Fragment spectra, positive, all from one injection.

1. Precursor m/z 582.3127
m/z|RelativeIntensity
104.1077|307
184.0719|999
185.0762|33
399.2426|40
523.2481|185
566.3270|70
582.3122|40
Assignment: The ion is C28H50NNaO8P+. Likely class: Glycerophospholipids. This ion alone may not settle the call. RT = 5.6 min

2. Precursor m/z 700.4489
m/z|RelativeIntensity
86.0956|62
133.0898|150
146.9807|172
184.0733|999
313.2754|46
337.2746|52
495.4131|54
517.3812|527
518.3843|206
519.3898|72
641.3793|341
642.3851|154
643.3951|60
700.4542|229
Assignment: Fragment formulas: 641.3793 C32H59NaO9P+, 86.0956 C5H12N+. The ion is C35H68NNaO9P+. Likely class: Glycerophospholipids. RT = 8.4 min

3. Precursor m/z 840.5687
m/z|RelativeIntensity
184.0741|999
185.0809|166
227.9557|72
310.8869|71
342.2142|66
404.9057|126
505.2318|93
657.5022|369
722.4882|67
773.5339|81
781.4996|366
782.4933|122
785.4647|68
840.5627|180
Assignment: Main product ions: 782.4933 C42H73NO10P+, 781.4996 C43H74O10P+, 773.5339 C42H78O10P+, 657.5022 C41H70O4P+, 227.9557 C3H3NO9P+, 185.0809 C9H13O4+. The ion is C46H83NO10P+. Likely class: Glycerophospholipids. RT = 13.2 min

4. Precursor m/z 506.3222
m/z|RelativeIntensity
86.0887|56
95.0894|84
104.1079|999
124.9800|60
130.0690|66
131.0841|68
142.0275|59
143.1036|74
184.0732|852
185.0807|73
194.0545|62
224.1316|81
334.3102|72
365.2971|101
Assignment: Fragments: 185.0807 C9H13O4+, 104.1079 C5H14NO+. Best ion formula, uncertain: C25H49NO7P+. Likely class: Glycerophospholipids. RT = 6.9 min

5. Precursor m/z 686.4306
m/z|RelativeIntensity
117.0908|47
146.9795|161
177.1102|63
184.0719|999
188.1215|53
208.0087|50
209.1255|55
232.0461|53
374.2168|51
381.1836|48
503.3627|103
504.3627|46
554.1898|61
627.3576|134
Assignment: The ion is C34H66NNaO9P+. Likely class: Glycerophospholipids. RT = 8.2 min

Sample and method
Organism: Mus musculus
Acquired on: maXis 4G
Preparation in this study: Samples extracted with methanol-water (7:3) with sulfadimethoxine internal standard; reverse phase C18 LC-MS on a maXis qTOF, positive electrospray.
Material: blood
Extract: methanol-water (7:3)
Treatment: vehicle
Data set: Bile acids gavage experiment
Tags: bile acids, mice
Repository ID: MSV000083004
